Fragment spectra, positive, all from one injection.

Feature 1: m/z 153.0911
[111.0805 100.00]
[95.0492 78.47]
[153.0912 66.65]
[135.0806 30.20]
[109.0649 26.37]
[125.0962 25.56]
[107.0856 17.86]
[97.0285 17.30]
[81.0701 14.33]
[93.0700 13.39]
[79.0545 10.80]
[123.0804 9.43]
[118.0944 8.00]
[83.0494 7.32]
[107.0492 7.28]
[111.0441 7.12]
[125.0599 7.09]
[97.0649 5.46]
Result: The ion is C9H13O2+. Estimated probability 1.00. Retention time: 119 s.

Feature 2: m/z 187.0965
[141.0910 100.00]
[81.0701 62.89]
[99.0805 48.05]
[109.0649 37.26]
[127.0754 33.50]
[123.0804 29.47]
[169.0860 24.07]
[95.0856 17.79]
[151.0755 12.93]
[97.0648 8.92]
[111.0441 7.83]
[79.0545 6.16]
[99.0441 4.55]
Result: Fragments: 141.0910 C8H13O2+, 99.0805 C6H11O+, 81.0701 C6H9+. The ion is C9H15O4+. Estimated probability 1.00. Retention time: 122 s.

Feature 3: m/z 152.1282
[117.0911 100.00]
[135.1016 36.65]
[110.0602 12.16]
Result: Ion C6H18NO3+, likely [M+NH4]+ of C6H14O3; structure open. Estimated probability 0.99. Retention time: 123 s.
Structure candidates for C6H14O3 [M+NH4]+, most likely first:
  Trimethylolpropane, CCC(CO)(CO)CO (25%)
  1,1'-oxydi-2-propanol, CC(O)COCC(C)O (13%)
  3-(3-hydroxypropoxy)propan-1-ol, OCCCOCCCO (3%)
  not listed (59%)

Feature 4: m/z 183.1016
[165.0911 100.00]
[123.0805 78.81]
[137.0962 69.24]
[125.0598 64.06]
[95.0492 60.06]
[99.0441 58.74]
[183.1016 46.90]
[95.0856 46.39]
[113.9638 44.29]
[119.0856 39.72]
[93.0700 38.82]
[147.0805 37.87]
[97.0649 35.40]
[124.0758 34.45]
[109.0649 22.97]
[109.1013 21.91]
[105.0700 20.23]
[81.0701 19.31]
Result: The ion is C10H15O3+. Estimated probability 1.00. Retention time: 123 s.

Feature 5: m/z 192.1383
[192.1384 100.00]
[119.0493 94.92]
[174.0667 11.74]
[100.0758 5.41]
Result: The ion is C12H18NO+. Estimated probability 1.00. Retention time: 131 s.

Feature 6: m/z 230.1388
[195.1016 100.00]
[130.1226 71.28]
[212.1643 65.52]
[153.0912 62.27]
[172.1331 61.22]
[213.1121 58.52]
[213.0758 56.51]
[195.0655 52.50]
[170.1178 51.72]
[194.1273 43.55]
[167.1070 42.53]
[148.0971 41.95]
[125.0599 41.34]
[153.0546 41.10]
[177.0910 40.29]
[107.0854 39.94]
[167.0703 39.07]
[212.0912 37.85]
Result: The ion is C11H20NO4+. Estimated probability 0.99. Retention time: 131 s.

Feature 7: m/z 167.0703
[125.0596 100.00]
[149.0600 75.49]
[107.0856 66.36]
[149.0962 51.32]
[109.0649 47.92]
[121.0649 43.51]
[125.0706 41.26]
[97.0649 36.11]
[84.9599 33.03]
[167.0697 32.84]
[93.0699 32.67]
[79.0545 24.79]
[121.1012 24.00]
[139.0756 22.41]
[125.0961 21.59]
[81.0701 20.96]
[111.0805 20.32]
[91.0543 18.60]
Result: Fragments: 149.0600 C9H9O2+, 125.0596 C7H9O2+, 109.0649 C7H9O+. The ion is C9H11O3+. Estimated probability 1.00. Possibly an in-source product of scan 6. Retention time: 132 s.

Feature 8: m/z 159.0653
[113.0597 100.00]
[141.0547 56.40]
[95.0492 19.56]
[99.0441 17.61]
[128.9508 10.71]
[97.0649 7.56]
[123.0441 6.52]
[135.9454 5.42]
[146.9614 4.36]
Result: Fragments: 141.0547 C7H9O3+, 113.0597 C6H9O2+, 95.0492 C6H7O+. Ion C7H11O4+, likely [M+H]+ of C7H10O4; structure open. Estimated probability 0.95. Retention time: 133 s.

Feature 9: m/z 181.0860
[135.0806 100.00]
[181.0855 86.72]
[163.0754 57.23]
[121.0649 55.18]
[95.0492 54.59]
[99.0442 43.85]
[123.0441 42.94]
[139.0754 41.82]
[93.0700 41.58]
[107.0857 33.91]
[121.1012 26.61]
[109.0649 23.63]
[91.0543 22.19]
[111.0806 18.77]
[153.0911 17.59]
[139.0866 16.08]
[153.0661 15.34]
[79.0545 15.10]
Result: Main product ions: 163.0754 C10H11O2+, 121.0649 C8H9O+. The ion is C10H13O3+. Estimated probability 1.00. Retention time: 135 s.

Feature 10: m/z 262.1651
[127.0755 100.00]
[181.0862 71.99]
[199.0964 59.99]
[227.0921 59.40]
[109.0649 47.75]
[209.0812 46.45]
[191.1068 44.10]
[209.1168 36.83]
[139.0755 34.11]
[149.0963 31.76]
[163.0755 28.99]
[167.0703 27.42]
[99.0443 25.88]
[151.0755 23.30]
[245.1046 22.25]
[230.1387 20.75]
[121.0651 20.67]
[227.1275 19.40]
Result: The ion is C12H24NO5+. Estimated probability 0.97. Retention time: 136 s.

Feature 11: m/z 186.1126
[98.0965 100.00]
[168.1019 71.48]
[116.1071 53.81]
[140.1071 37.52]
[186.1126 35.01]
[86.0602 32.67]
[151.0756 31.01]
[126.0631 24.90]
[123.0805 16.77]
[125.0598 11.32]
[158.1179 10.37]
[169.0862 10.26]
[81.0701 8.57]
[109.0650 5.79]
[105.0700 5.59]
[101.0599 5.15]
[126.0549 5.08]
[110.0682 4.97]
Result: Fragments: 168.1019 C9H14NO2+, 98.0965 C6H12N+. The ion is C9H16NO3+. Estimated probability 0.99. Retention time: 138 s.

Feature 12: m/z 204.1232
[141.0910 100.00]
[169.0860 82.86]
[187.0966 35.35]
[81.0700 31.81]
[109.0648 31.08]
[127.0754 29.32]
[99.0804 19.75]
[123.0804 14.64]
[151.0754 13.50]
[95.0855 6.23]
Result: Ion C9H18NO4+, likely [M+NH4]+ of C9H14O4; structure open. Estimated probability 0.94. Retention time: 138 s.

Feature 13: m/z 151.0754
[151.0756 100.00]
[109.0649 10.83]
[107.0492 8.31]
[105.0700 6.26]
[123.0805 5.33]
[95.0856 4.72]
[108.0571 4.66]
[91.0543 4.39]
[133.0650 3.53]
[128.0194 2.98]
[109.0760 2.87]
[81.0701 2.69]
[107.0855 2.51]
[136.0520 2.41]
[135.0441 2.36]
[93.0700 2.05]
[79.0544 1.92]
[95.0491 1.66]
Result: Assigned ions: 109.0649 C7H9O+, 107.0492 C7H7O+. The ion is C9H11O2+. Estimated probability 1.00. Possibly an in-source product of scan 11. Retention time: 139 s.

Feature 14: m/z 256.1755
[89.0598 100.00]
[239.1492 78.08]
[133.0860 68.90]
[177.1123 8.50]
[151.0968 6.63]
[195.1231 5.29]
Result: C10H22O6, seen as [M+NH4]+; assigned to pentaethylene glycol, OCCOCCOCCOCCOCCO. Estimated probability 0.91. Retention time: 141 s.
Structure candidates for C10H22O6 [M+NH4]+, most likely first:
  pentaethylene glycol, OCCOCCOCCOCCOCCO (91%)
  not listed (9%)

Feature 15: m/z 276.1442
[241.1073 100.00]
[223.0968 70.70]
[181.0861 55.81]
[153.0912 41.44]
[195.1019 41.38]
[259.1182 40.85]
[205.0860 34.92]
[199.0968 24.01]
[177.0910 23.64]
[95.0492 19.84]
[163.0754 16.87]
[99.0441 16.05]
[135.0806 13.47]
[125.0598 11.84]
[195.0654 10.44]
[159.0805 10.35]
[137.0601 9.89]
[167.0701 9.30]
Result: Main product ions: 241.1073 C12H17O5+, 223.0968 C12H15O4+, 181.0861 C10H13O3+, 153.0912 C9H13O2+. The ion is C12H22NO6+. Estimated probability 1.00. Retention time: 145 s.

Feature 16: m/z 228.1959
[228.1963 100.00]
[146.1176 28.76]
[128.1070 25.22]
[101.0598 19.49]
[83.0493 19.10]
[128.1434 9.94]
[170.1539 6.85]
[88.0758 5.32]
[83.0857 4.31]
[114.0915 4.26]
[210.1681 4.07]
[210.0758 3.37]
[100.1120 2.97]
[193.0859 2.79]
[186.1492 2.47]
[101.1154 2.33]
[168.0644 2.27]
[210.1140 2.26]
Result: The ion is C13H26NO2+. Estimated probability 0.91. Retention time: 146 s.

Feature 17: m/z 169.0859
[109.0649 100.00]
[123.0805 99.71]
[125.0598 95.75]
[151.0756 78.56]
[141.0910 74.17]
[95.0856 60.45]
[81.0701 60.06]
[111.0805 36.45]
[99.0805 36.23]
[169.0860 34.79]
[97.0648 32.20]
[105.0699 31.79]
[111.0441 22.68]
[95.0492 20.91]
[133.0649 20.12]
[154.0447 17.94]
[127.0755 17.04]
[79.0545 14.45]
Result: The ion is C9H13O3+. Estimated probability 1.00. Retention time: 149 s.

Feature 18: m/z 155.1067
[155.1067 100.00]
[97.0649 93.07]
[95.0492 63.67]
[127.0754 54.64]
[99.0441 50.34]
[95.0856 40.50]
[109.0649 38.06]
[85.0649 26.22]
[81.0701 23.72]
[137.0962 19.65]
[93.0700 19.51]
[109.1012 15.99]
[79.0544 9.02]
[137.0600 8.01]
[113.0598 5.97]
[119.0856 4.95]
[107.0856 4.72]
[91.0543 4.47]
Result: Main product ions: 127.0754 C7H11O2+, 99.0441 C5H7O2+, 97.0649 C6H9O+, 95.0492 C6H7O+. The ion is C9H15O2+. May be an in-source fragment. Estimated probability 1.00. Retention time: 150 s.

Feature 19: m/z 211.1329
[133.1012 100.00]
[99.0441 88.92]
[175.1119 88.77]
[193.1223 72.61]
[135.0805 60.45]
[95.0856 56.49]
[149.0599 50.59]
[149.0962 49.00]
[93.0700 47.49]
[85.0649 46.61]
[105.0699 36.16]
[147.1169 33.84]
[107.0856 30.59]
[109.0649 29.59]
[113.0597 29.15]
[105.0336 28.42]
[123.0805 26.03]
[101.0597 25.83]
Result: The ion is C12H19O3+. Estimated probability 1.00. Retention time: 151 s.

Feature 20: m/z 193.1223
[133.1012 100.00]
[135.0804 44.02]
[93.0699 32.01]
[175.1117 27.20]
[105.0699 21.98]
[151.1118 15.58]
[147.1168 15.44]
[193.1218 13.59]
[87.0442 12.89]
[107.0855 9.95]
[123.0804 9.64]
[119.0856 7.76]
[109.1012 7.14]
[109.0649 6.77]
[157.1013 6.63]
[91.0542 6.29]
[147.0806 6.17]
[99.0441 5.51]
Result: Main product ions: 175.1117 C12H15O+, 151.1118 C10H15O+, 105.0699 C8H9+, 93.0699 C7H9+. The ion is C12H17O2+. Estimated probability 1.00. Retention time: 152 s.

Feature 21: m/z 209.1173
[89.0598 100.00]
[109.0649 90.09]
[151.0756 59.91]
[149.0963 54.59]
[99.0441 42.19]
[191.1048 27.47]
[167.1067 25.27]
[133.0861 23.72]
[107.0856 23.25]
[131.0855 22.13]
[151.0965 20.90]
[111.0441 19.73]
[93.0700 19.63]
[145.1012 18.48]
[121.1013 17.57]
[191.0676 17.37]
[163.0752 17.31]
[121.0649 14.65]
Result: The ion is C12H17O3+. Estimated probability 1.00. Retention time: 152 s.

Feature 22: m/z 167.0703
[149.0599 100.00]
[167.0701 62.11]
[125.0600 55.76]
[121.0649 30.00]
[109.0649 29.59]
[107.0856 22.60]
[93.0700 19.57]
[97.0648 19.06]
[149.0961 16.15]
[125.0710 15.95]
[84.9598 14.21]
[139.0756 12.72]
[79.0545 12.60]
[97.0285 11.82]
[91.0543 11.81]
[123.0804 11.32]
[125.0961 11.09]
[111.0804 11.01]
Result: Peaks explained: 149.0599 C9H9O2+, 125.0600 C7H9O2+. The ion is C9H11O3+. Estimated probability 1.00. Retention time: 154 s.

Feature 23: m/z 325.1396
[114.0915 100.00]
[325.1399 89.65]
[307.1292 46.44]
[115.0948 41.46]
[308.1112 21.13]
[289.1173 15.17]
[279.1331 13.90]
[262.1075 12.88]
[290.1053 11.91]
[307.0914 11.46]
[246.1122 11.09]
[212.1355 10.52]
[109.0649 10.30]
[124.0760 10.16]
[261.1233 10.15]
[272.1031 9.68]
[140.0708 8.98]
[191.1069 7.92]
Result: Fragment formulas: 307.1292 C15H19N2O5+, 262.1075 C14H16NO4+, 246.1122 C14H16NO3+, 124.0760 C7H10NO+, 114.0915 C6H12NO+, 109.0649 C7H9O+. The ion is C15H21N2O6+. Estimated probability 0.99. Retention time: 157 s.

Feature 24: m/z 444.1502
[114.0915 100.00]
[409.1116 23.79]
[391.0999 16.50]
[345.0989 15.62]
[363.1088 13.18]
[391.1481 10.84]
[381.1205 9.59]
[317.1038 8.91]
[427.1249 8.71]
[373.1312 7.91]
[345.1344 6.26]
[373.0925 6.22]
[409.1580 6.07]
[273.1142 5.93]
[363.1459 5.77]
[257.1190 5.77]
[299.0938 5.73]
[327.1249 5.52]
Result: The ion is C19H26NO11+. Estimated probability 1.00. Retention time: 159 s.

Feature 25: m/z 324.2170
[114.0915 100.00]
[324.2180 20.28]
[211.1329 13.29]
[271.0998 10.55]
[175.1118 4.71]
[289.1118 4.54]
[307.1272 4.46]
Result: Ion C18H30NO4+, likely [M+H]+ of C18H29NO4; structure open. Estimated probability 0.91. Retention time: 160 s.

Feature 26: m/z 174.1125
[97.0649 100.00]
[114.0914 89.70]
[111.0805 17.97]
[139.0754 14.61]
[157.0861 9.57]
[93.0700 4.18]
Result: Fragments: 139.0754 C8H11O2+, 114.0914 C6H12NO+, 111.0805 C7H11O+, 97.0649 C6H9O+. The ion is C8H16NO3+. Estimated probability 1.00. Retention time: 167 s.

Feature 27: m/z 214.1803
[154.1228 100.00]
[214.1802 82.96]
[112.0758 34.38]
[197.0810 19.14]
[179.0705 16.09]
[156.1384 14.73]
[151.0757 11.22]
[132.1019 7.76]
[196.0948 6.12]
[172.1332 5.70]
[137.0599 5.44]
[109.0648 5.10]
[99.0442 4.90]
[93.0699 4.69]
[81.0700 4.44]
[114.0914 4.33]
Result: Main product ions: 172.1332 C9H18NO2+, 156.1384 C9H18NO+, 154.1228 C9H16NO+, 132.1019 C6H14NO2+, 112.0758 C6H10NO+, 109.0648 C7H9O+. The ion is C12H24NO2+. Estimated probability 0.99. Retention time: 170 s.

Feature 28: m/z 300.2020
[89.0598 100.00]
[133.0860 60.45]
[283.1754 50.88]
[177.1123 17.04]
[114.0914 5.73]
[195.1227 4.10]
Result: C12H26O7, seen as [M+NH4]+; assigned to Hexaethylene glycol, OCCOCCOCCOCCOCCOCCO. Estimated probability 0.95. Retention time: 171 s.
Structure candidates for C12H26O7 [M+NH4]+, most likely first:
  Hexaethylene glycol, OCCOCCOCCOCCOCCOCCO (95%)
  not listed (5%)

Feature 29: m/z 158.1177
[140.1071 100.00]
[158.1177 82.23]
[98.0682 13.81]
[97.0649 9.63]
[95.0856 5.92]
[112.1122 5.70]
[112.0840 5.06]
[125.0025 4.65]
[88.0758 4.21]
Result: Ion C8H16NO2+, likely [M+H]+ of C8H15NO2; structure open. Estimated probability 0.88. Retention time: 172 s.

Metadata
Source given for the study: environmental samples
Mass spectrometer: Q Exactive
Study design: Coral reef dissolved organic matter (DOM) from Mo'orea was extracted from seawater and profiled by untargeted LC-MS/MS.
Setting: coral reef, Mo'orea
Method: Q Exactive LC-MS/MS, PPL extract
Material: seawater DOM (PPL extract)
Title: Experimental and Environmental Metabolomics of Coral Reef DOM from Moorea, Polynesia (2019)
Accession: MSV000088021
